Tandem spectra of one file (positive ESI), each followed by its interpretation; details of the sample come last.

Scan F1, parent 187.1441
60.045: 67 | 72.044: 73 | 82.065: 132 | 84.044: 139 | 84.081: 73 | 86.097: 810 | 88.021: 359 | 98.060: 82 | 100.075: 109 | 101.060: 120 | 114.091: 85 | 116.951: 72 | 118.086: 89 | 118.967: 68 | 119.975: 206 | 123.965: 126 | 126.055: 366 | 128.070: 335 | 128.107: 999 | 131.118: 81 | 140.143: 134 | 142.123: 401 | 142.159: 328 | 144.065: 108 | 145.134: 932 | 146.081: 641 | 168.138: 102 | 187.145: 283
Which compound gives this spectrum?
Assigned ions: 145.134 C7H17N2O+, 128.107 C7H14NO+. Likely formula C9H18N2O2 ([M+H]+, ion C9H19N2O2+). Likely class: Carboxylic acids and derivatives. Estimated probability 0.93. Elutes at 9.0 min.
Ranked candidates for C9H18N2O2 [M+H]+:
23% N-(5-acetamidopentyl)acetamide, CC(=O)NCCCCCNC(C)=O
77% none of these

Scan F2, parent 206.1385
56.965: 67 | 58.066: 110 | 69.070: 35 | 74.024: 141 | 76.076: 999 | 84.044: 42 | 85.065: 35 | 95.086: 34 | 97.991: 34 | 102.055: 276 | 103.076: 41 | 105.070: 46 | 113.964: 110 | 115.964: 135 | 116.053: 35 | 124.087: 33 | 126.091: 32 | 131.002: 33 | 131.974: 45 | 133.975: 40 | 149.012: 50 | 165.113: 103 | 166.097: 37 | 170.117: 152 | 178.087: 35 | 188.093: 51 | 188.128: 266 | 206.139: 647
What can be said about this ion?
Losses: H2O (water) to 188.128. C9H19NO4, [M+H]+: Dexpanthenol or an isomer (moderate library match). C(=O)(NCCCO)C(O)C(C)(C)CO. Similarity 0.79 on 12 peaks. Elutes at 7.6 min.

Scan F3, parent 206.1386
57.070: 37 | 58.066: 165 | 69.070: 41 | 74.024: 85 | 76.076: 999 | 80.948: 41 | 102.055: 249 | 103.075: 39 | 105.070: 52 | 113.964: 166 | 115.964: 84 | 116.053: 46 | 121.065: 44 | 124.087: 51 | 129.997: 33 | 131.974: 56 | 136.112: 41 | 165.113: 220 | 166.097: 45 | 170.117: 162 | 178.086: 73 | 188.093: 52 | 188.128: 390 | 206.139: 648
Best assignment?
Fragment formulas: 188.128 C9H18NO3+, 102.055 C4H8NO2+, 76.076 C3H10NO+, 58.066 C3H8N+. [M+H]+ of C9H19NO4. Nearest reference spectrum Dexpanthenol, C(O)CCNC(=O)C(O)C(C)(C)CO; the fit is partial, so an isomer is as likely. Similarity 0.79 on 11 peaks. Elutes at 8.1 min.

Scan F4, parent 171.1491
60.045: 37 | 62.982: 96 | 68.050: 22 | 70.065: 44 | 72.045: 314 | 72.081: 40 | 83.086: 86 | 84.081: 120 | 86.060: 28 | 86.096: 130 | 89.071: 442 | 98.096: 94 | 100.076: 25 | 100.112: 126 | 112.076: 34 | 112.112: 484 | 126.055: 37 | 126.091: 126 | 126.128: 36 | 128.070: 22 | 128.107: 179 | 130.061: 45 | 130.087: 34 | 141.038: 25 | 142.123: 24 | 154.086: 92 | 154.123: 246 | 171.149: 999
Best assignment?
Peaks explained: 112.112 C7H14N+, 89.071 C3H9N2O+. Likely formula C9H18N2O ([M+H]+, ion C9H19N2O+). Estimated probability 0.81. Elutes at 8.7 min.

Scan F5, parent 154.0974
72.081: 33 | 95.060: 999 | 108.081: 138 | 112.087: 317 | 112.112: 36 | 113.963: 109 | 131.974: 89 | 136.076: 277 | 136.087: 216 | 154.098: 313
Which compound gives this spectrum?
Peaks explained: 136.087 C7H10N3+, 112.087 C5H10N3+, 95.060 C5H7N2+. Likely formula C7H11N3O ([M+H]+, ion C7H12N3O+). Estimated probability 1.00. Elutes at 8.8 min.
Ranked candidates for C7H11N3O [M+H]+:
36% N-Acetylhistamine, CC(=O)NCCc1c[nH]cn1
64% none of these

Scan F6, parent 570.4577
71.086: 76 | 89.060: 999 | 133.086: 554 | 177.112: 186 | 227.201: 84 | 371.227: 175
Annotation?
Main product ions: 371.227 C16H35O9+, 177.112 C8H17O4+, 133.086 C6H13O3+, 89.060 C4H9O2+. Likely formula C29H60O9 ([M+NH4]+, ion C29H64NO9+). Estimated probability 0.95. Elutes at 7.2 min.
Ranked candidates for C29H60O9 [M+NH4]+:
26% CCCCCCCCCCCC(C)OCCOCCOCCOCCOCCOCCOCCOCCO
14% CCCCCCCCCCCCCOCCOCCOCCOCCOCCOCCOCCOCCO
4% CCCCCCCCCCC(CC)OCCOCCOCCOCCOCCOCCOCCOCCO (in silico)
3% CCCCCCC(CCCCCC)OCCOCCOCCOCCOCCOCCOCCOCCO (in silico)
53% none of these

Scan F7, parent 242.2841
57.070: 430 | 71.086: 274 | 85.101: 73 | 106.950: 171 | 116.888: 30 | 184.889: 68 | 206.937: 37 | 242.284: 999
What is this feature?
Main product ions: 71.086 C5H11+, 57.070 C4H9+. Composition C16H36N+; not identified further. Estimated probability 1.00. Elutes at 7.7 min.

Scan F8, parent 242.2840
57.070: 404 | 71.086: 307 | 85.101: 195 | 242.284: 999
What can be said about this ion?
Assigned ions: 85.101 C6H13+, 71.086 C5H11+, 57.070 C4H9+. Composition C16H36N+; not identified further. Estimated probability 1.00. Elutes at 7.1 min.

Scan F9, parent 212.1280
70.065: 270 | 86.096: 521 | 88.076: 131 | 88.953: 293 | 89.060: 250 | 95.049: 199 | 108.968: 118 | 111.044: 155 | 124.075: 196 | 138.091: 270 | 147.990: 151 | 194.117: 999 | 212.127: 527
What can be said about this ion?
Peaks explained: 194.117 C11H16NO2+, 86.096 C5H12N+. Likely formula C11H17NO3 ([M+H]+, ion C11H18NO3+). Estimated probability 0.88. Elutes at 7.9 min.
Ranked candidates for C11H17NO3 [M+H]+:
13% isoproterenol, CC(C)NCC(O)c1ccc(O)c(O)c1
4% 2-[[(2E,4E)-hexa-2,4-dienoyl]amino]pentanoic acid, CC=CC=CC(=O)NC(CCC)C(=O)O
3% 2-[[(2E,4E)-hexa-2,4-dienoyl]amino]-3-methylbutanoic acid, CC=CC=CC(=O)NC(C(=O)O)C(C)C
80% none of these

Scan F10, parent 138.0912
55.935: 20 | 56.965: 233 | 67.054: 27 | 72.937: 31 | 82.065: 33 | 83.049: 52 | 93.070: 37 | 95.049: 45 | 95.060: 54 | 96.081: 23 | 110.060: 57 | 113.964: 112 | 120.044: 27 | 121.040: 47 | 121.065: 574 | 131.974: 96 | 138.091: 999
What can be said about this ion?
Peaks explained: 121.065 C8H9O+, 110.060 C6H8NO+, 95.049 C6H7O+, 93.070 C7H9+, 83.049 C5H7O+, 82.065 C5H8N+. Composition C8H12NO+; not identified further. Estimated probability 1.00. Elutes at 8.4 min.

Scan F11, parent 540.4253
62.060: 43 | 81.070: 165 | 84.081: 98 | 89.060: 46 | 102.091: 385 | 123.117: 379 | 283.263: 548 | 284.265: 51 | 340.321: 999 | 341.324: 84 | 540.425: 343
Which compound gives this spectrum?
Fragments: 340.321 C21H42NO2+, 283.263 C18H35O2+, 102.091 C5H12NO+. Likely formula C31H57NO6 ([M+H]+, ion C31H58NO6+). Estimated probability 0.95. Elutes at 7.6 min.
Ranked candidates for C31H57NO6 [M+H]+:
23% CCCCCCCCCCCCCCCC(=O)OCCN1C(C)(C)CC(OC(=O)CCC(=O)O)CC1(C)C (in silico)
77% none of these

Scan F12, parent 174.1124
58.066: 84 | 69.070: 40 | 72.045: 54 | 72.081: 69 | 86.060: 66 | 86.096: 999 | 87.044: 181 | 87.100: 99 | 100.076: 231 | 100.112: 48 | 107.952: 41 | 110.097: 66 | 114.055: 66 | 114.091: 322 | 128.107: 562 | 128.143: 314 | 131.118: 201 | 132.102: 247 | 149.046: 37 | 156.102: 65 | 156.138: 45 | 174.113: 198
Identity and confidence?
Fragments: 132.102 C6H14NO2+, 128.107 C7H14NO+, 114.091 C6H12NO+, 100.076 C5H10NO+, 87.044 C4H7O2+, 86.096 C5H12N+. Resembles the [M+H]+ spectrum of 3-hydroxypentanoyl valine (CCC(O)CC(=O)NC(C(=O)O)C(C)C, m/z 218.1387); the precursor differs by -C2H4O. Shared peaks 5, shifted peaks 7. So [M+H]+ of C8H15NO3. Treat the relationship as a lead only. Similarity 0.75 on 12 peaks. Elutes at 8.4 min.

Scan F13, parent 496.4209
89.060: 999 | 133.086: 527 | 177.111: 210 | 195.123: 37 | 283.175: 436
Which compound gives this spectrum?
Likely formula C26H54O7 ([M+NH4]+, ion C26H58NO7+). Estimated probability 0.92. Elutes at 7.6 min.
Ranked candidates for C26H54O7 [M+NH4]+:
30% 3,6,9,12,15,18-Hexaoxadotriacontan-1-ol, CCCCCCCCCCCCCCOCCOCCOCCOCCOCCOCCO
7% CCCCCCCCCCCCC(C)OCCOCCOCCOCCOCCOCCO (in silico)
63% none of these

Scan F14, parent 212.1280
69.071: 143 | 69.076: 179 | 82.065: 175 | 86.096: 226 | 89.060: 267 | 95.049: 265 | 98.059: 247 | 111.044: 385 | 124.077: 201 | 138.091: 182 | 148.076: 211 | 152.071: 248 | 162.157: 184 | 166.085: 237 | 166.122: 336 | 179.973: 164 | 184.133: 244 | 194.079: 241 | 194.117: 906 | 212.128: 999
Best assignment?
Assigned ions: 194.117 C11H16NO2+, 111.044 C6H7O2+. Likely formula C11H17NO3 ([M+H]+, ion C11H18NO3+). Estimated probability 0.72. Elutes at 8.4 min.
Ranked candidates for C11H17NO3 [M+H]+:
16% 2-[[(2E,4E)-hexa-2,4-dienoyl]amino]-3-methylbutanoic acid, CC=CC=CC(=O)NC(C(=O)O)C(C)C
3% 2-[[(2E,4E)-hexa-2,4-dienoyl]amino]pentanoic acid, CC=CC=CC(=O)NC(CCC)C(=O)O
3% 2,5-dihydroxy-5-methyl-3-piperidin-1-ylcyclopent-2-en-1-one, CC1(O)CC(N2CCCCC2)=C(O)C1=O
78% none of these

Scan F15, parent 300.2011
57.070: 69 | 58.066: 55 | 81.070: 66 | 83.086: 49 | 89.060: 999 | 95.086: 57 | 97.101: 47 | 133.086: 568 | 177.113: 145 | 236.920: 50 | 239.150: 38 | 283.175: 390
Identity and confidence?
Main product ions: 283.175 C12H27O7+, 133.086 C6H13O3+, 89.060 C4H9O2+. C12H26O7, seen as [M+NH4]+; assigned to Hexaethylene glycol, OCCOCCOCCOCCOCCOCCO. Likely class: Organooxygen compounds. Estimated probability 0.92. Elutes at 7.1 min.
Ranked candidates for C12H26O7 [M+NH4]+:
92% Hexaethylene glycol, OCCOCCOCCOCCOCCOCCO
8% none of these

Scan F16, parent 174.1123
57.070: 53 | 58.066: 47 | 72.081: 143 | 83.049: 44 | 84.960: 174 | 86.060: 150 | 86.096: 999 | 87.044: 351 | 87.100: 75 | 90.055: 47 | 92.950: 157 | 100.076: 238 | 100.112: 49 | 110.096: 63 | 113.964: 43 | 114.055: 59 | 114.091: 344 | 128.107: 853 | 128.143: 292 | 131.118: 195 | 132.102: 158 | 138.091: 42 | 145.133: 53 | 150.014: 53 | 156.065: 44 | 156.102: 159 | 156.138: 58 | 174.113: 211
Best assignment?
Assigned ions: 128.107 C7H14NO+, 87.044 C4H7O2+, 86.096 C5H12N+. Likely formula C8H15NO3 ([M+H]+, ion C8H16NO3+). Estimated probability 0.97. Elutes at 7.4 min.
Ranked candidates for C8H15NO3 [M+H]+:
29% N-acetyl-l-leucine, CC(=O)NC(CC(C)C)C(=O)O
7% N-Acetyl-allo-isoleucine, CCC(C)C(NC(C)=O)C(=O)O
4% N-acetyl-d-norleucine, CCCCC(NC(C)=O)C(=O)O
60% none of these

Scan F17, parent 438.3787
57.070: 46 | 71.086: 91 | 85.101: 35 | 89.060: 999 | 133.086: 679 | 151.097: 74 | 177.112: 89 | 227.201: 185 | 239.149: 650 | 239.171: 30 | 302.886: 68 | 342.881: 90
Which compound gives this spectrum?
Likely formula C23H48O6 ([M+NH4]+, ion C23H52NO6+). Estimated probability 0.92. Elutes at 7.2 min.
Ranked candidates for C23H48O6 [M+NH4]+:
30% 2-[2-[2-[2-(2-tridecoxyethoxy)ethoxy]ethoxy]ethoxy]ethanol, CCCCCCCCCCCCCOCCOCCOCCOCCOCCO
70% none of these

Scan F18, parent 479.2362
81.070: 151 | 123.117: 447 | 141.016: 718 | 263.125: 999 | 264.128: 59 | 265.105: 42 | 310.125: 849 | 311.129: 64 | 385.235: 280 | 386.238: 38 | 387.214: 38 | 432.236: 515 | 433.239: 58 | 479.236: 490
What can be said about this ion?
Fragments: 310.125 C13H21NNaO6+, 141.016 C4H6NaO4+. Likely formula C22H36N2O8 ([M+Na]+, ion C22H36N2NaO8+). Estimated probability 0.93. Elutes at 7.0 min.

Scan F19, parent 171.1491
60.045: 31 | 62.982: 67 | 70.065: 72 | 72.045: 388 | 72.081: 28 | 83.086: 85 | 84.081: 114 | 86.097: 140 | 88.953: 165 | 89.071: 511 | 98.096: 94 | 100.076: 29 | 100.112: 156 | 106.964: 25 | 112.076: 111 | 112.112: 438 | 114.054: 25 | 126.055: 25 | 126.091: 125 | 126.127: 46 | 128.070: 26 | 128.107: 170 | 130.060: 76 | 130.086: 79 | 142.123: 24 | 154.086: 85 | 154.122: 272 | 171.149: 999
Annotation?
Peaks explained: 154.122 C9H16NO+, 112.112 C7H14N+, 89.071 C3H9N2O+, 72.045 C3H6NO+. Likely formula C9H18N2O ([M+H]+, ion C9H19N2O+). Estimated probability 0.89. Elutes at 8.2 min.

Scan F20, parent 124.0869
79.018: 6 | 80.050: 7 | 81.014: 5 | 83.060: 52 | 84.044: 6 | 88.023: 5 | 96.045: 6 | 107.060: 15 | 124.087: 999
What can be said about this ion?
Main product ions: 107.060 C6H7N2+, 83.060 C4H7N2+, 80.050 C5H6N+. Composition C6H10N3+; not identified further. Likely class: Diazines. Estimated probability 1.00. Elutes at 9.1 min.

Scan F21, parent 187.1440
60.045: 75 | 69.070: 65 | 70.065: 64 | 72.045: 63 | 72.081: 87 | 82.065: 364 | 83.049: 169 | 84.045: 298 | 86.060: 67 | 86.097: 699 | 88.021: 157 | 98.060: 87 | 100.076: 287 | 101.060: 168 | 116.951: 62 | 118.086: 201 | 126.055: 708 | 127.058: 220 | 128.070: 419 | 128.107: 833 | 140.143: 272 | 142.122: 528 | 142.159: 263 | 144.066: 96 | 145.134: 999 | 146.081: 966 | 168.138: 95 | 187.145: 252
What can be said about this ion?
Main product ions: 145.134 C7H17N2O+, 142.122 C8H16NO+, 128.107 C7H14NO+, 128.070 C6H10NO2+, 86.097 C5H12N+, 82.065 C5H8N+. Likely formula C9H18N2O2 ([M+H]+, ion C9H19N2O2+). Estimated probability 0.93. Elutes at 8.5 min.
Ranked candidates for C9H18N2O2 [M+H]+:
23% N-(5-acetamidopentyl)acetamide, CC(=O)NCCCCCNC(C)=O
77% none of these

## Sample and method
Mass spectrometer: Q Exactive
Study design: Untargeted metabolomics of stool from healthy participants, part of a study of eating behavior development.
Run type: blank
Method: C18 RP-UHPLC, Q Exactive, positive mode
Dataset: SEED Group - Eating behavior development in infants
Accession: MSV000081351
